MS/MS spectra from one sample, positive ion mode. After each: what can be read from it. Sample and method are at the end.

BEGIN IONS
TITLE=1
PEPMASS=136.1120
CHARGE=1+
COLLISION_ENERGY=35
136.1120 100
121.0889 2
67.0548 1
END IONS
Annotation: The ion is C9H14N+. RT 7.7 min.
Annotated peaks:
m/z 67.0548 C5H7+
m/z 121.0889 C8H11N+•
m/z 136.1120 C9H14N+ precursor

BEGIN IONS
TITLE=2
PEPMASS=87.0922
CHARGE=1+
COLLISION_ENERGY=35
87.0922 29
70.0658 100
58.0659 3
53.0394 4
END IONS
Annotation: Not annotated. RT 7.4 min.

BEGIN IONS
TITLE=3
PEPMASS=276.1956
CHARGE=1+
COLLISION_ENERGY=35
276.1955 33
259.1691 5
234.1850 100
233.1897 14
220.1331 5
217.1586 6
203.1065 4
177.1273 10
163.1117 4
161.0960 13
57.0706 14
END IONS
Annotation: The ion is C17H26NO2+. RT 7.7 min.
Candidates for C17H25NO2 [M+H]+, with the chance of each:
CC(C)(C)c1cc(C2CC(=O)N2)cc(C(C)(C)C)c1O (in silico), p=10%
3-(3,5-ditert-butyl-2-hydroxyphenyl)prop-2-enamide, CC(C)(C)c1cc(C=CC(N)=O)c(O)c(C(C)(C)C)c1, p=3%
none of these, p=87%
Annotated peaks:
m/z 57.0706 C4H9+
m/z 161.0960 C11H13O+
m/z 177.1273 C12H17O+
m/z 217.1586 C15H21O+
m/z 220.1331 C13H18NO2+
m/z 233.1897 C16H25O+
m/z 234.1850 C15H24NO+
m/z 259.1691 C17H23O2+
m/z 276.1955 C17H26NO2+ precursor

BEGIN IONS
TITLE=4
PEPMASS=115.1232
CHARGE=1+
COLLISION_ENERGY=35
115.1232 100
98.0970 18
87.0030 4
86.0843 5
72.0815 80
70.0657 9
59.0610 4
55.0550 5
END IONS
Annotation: The ion is C6H15N2+. RT 7.4 min.
Annotated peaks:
m/z 55.0550 C4H7+
m/z 59.0610 C2H7N2+
m/z 70.0657 C4H8N+
m/z 72.0815 C4H10N+
m/z 98.0970 C6H12N+
m/z 115.1232 C6H15N2+ precursor

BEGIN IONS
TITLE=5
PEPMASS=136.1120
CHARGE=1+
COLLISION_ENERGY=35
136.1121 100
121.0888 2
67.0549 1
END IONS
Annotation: The ion is C9H14N+. RT 7.3 min.
Annotated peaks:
m/z 67.0549 C5H7+
m/z 121.0888 C8H11N+•
m/z 136.1121 C9H14N+ precursor

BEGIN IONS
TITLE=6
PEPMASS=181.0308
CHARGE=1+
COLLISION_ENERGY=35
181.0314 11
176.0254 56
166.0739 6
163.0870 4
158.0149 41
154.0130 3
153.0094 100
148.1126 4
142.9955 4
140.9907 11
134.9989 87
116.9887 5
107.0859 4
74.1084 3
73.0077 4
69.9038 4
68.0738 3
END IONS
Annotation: Unknown. RT 7.4 min.

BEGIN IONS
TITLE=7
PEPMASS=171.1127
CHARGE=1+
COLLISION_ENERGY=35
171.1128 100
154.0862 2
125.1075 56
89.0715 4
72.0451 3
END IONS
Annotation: C8H15N2O2+; most likely C8H14N2O2 as [M+H]+. No structure assigned. Likely class: Carboxylic acids and derivatives. RT 7.6 min.
Annotated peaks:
m/z 72.0451 C3H6NO+
m/z 89.0715 C3H9N2O+
m/z 125.1075 C7H13N2+
m/z 171.1128 C8H15N2O2+ precursor

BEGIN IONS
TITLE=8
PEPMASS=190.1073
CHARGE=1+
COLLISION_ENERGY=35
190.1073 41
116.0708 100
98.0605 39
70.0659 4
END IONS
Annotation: The ion is C8H16NO4+. Likely class: Carboxylic acids and derivatives. RT 7.4 min.
Annotated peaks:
m/z 70.0659 C4H8N+
m/z 98.0605 C5H8NO+
m/z 116.0708 C5H10NO2+
m/z 190.1073 C8H16NO4+ precursor

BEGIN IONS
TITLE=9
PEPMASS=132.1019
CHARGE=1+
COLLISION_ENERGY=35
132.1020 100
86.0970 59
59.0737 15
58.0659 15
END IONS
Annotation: C6H14NO2+; most likely C6H13NO2 as [M+H]+. No structure assigned. RT 7.6 min.
Candidates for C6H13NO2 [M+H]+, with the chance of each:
Alanine betaine, CC(C(=O)[O-])[N+](C)(C)C, p=25%
Leucine, CC(C)CC(N)C(=O)O, p=6%
Isoleucine, CCC(C)C(N)C(=O)O, p=6%
none of these, p=63%
Annotated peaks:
m/z 58.0659 C3H8N+
m/z 86.0970 C5H12N+
m/z 132.1020 C6H14NO2+ precursor

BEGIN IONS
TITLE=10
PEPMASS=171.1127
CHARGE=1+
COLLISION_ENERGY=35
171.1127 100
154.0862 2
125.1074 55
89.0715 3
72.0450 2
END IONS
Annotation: C8H15N2O2+; most likely C8H14N2O2 as [M+H]+. No structure assigned. Likely class: Carboxylic acids and derivatives. RT 7.3 min.
Annotated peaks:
m/z 89.0715 C3H9N2O+
m/z 125.1074 C7H13N2+
m/z 154.0862 C8H12NO2+
m/z 171.1127 C8H15N2O2+ precursor

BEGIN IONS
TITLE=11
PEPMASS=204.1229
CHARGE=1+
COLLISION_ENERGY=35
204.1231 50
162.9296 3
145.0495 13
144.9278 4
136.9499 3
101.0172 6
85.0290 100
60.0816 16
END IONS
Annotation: The ion is C9H18NO4+. Likely class: Carboxylic acids and derivatives. RT 7.4 min.
Annotated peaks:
m/z 60.0816 C3H10N+
m/z 85.0290 C4H5O2+
m/z 145.0495 C6H9O4+
m/z 204.1231 C9H18NO4+ precursor

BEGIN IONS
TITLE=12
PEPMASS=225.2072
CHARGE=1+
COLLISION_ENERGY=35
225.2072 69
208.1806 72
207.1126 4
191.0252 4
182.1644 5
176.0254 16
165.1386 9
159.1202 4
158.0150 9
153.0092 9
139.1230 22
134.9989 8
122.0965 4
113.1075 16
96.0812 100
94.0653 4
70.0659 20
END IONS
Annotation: C12H25N4+; most likely C12H24N4 as [M+H]+. No structure assigned. RT 7.5 min.
Candidates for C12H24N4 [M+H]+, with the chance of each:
CC1CC2NC(C)NC3NC(C)CC(N1)C23, p=14%
5,12-dimethyl-1,4,8,11-tetrazacyclotetradeca-4,11-diene, CC1=NCCNCCC(C)=NCCNCC1, p=10%
CC1CC2NC(C)CC3NC(C)CC(N1)N32, p=4%
none of these, p=72%
Annotated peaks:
m/z 70.0659 C4H8N+
m/z 94.0653 C6H8N+
m/z 96.0812 C6H10N+
m/z 113.1075 C6H13N2+
m/z 122.0965 C8H12N+
m/z 139.1230 C8H15N2+
m/z 165.1386 C10H17N2+
m/z 208.1806 C12H22N3+
m/z 225.2072 C12H25N4+ precursor

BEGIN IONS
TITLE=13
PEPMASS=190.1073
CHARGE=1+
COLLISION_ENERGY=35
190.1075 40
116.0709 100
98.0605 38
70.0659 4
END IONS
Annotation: The ion is C8H16NO4+. Likely class: Carboxylic acids and derivatives. RT 7.6 min.
Annotated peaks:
m/z 98.0605 C5H8NO+
m/z 116.0709 C5H10NO2+
m/z 190.1075 C8H16NO4+ precursor

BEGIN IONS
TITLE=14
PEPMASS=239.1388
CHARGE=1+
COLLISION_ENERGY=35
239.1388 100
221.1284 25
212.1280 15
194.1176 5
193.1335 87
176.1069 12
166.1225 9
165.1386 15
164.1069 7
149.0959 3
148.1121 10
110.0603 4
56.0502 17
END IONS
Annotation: The ion is C12H19N2O3+. Likely class: Carboxylic acids and derivatives. RT 7.5 min.
Candidates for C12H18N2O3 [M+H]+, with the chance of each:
O=C(O)C1C2CNCC(C2)C2CCCC(=O)N21, p=4%
2-amino-6-(2-formyl-5-methylpyrrol-1-yl)hexanoic acid, Cc1ccc(C=O)n1CCCCC(N)C(=O)O (in silico), p=4%
O=C(O)C1CC2(CN1)CC1(CCCC1)NC2=O, p=3%
none of these, p=89%
Annotated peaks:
m/z 56.0502 C3H6N+
m/z 110.0603 C6H8NO+
m/z 148.1121 C10H14N+
m/z 164.1069 C10H14NO+
m/z 165.1386 C10H17N2+
m/z 166.1225 C10H16NO+
m/z 176.1069 C11H14NO+
m/z 193.1335 C11H17N2O+
m/z 194.1176 C11H16NO2+
m/z 212.1280 C11H18NO3+
m/z 221.1284 C12H17N2O2+
m/z 239.1388 C12H19N2O3+ precursor

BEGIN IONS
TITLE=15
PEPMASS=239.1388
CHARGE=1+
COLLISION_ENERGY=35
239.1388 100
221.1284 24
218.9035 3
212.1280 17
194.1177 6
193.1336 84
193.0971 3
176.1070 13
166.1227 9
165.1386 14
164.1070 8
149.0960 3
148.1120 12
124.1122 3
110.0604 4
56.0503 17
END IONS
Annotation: The ion is C12H19N2O3+. Likely class: Carboxylic acids and derivatives. RT 7.3 min.
Candidates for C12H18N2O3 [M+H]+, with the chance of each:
O=C(O)C1C2CNCC(C2)C2CCCC(=O)N21, p=4%
2-amino-6-(2-formyl-5-methylpyrrol-1-yl)hexanoic acid, Cc1ccc(C=O)n1CCCCC(N)C(=O)O (in silico), p=4%
O=C(O)C1CC2(CN1)CC1(CCCC1)NC2=O, p=3%
none of these, p=89%
Annotated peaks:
m/z 56.0503 C3H6N+
m/z 110.0604 C6H8NO+
m/z 148.1120 C10H14N+
m/z 164.1070 C10H14NO+
m/z 165.1386 C10H17N2+
m/z 166.1227 C10H16NO+
m/z 176.1070 C11H14NO+
m/z 193.1336 C11H17N2O+
m/z 194.1177 C11H16NO2+
m/z 212.1280 C11H18NO3+
m/z 221.1284 C12H17N2O2+
m/z 239.1388 C12H19N2O3+ precursor

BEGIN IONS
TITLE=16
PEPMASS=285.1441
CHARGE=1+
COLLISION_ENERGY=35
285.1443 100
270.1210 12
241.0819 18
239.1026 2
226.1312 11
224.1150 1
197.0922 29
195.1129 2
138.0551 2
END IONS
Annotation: Neutral formula C13H20N2O5 ([M+H]+); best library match Palythene, SMILES CC=CNC1=C(OC)C(=NCC(=O)O)CC(O)(CO)C1. Ambiguous: CCC=NC1=C(OC)C(=NCC(=O)O)CC(O)(CO)C1 fits too. Class: Organic acids and derivatives / Carboxylic acids and derivatives. RT 7.5 min.
Annotated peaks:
m/z 138.0551 C7H8NO2+
m/z 195.1129 C10H15N2O2+
m/z 197.0922 C9H13N2O3+
m/z 226.1312 C11H18N2O3+•
m/z 239.1026 C11H15N2O4+
m/z 241.0819 C10H13N2O5+
m/z 270.1210 C12H18N2O5+•
m/z 285.1443 C13H21N2O5+ precursor

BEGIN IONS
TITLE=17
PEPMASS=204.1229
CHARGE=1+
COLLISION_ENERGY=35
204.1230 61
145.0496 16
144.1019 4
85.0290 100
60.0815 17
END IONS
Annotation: The ion is C9H18NO4+. Likely class: Carboxylic acids and derivatives. RT 7.6 min.
Annotated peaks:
m/z 60.0815 C3H10N+
m/z 85.0290 C4H5O2+
m/z 144.1019 C7H14NO2+
m/z 145.0496 C6H9O4+
m/z 204.1230 C9H18NO4+ precursor

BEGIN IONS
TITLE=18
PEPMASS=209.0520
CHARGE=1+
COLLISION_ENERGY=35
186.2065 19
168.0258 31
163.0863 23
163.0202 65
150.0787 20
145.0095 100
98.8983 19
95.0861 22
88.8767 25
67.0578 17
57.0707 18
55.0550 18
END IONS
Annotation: Unknown. RT 7.3 min.

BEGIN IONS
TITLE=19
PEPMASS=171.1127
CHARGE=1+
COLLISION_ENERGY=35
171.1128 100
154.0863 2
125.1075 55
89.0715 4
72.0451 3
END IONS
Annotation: C8H15N2O2+; most likely C8H14N2O2 as [M+H]+. No structure assigned. Likely class: Carboxylic acids and derivatives. RT 7.5 min.
Annotated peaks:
m/z 72.0451 C3H6NO+
m/z 89.0715 C3H9N2O+
m/z 125.1075 C7H13N2+
m/z 171.1128 C8H15N2O2+ precursor

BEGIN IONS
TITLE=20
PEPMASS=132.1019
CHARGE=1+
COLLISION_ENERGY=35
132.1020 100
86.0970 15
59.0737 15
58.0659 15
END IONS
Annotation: The ion is C6H14NO2+. RT 7.4 min.
Candidates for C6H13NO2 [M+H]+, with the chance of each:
Alanine betaine, CC(C(=O)[O-])[N+](C)(C)C, p=27%
none of these, p=73%
Annotated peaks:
m/z 58.0659 C3H8N+
m/z 86.0970 C5H12N+
m/z 132.1020 C6H14NO2+ precursor

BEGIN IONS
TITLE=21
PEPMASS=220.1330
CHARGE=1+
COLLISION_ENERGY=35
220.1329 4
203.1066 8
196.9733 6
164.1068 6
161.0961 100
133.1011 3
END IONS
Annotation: The ion is C13H18NO2+. RT 7.4 min.
Annotated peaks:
m/z 161.0961 C11H13O+
m/z 164.1068 C10H14NO+
m/z 203.1066 C13H15O2+
m/z 220.1329 C13H18NO2+ precursor

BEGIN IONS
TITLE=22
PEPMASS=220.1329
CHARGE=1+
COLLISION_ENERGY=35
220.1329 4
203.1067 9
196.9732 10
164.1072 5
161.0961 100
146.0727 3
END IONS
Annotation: The ion is C13H18NO2+. RT 7.6 min.
Annotated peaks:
m/z 161.0961 C11H13O+
m/z 164.1072 C10H14NO+
m/z 203.1067 C13H15O2+
m/z 220.1329 C13H18NO2+ precursor

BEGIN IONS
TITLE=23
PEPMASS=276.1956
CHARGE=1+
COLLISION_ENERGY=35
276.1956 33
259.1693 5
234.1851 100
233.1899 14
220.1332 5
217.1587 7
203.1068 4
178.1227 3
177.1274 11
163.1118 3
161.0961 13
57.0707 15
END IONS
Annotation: The ion is C17H26NO2+. RT 7.5 min.
Candidates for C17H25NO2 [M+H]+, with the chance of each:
CC(C)(C)c1cc(C2CC(=O)N2)cc(C(C)(C)C)c1O (in silico), p=10%
3-(3,5-ditert-butyl-2-hydroxyphenyl)prop-2-enamide, CC(C)(C)c1cc(C=CC(N)=O)c(O)c(C(C)(C)C)c1, p=3%
none of these, p=87%
Annotated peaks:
m/z 57.0707 C4H9+
m/z 161.0961 C11H13O+
m/z 177.1274 C12H17O+
m/z 203.1068 C13H15O2+
m/z 217.1587 C15H21O+
m/z 220.1332 C13H18NO2+
m/z 233.1899 C16H25O+
m/z 234.1851 C15H24NO+
m/z 259.1693 C17H23O2+
m/z 276.1956 C17H26NO2+ precursor

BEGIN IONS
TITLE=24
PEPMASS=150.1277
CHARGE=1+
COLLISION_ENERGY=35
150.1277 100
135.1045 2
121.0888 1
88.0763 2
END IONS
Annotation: The ion is C10H16N+. RT 7.5 min.
Annotated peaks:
m/z 121.0888 C8H11N+•
m/z 135.1045 C9H13N+•
m/z 150.1277 C10H16N+ precursor

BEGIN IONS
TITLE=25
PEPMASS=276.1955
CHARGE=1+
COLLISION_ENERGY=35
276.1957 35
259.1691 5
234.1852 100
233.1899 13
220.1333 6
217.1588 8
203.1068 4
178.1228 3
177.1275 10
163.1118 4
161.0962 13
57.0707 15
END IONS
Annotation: The ion is C17H26NO2+. RT 7.3 min.
Candidates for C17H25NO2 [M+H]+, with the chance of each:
CC(C)(C)c1cc(C2CC(=O)N2)cc(C(C)(C)C)c1O (in silico), p=10%
3-(3,5-ditert-butyl-2-hydroxyphenyl)prop-2-enamide, CC(C)(C)c1cc(C=CC(N)=O)c(O)c(C(C)(C)C)c1, p=3%
none of these, p=87%
Annotated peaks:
m/z 57.0707 C4H9+
m/z 161.0962 C11H13O+
m/z 177.1275 C12H17O+
m/z 217.1588 C15H21O+
m/z 220.1333 C13H18NO2+
m/z 233.1899 C16H25O+
m/z 234.1852 C15H24NO+
m/z 259.1691 C17H23O2+
m/z 276.1957 C17H26NO2+ precursor

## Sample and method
Acquired on: Q Exactive
This injection: material: marine particulate matter on filter; time: 12 hours; method: HILIC positive mode DDA; setting: Puget Sound seawater, 8 m depth, summer; latitude and longitude as deposited: 48.15 N, 123.01 W; dose: 90 nM; treatment: 13C7,15N-labelled homarine
Dataset: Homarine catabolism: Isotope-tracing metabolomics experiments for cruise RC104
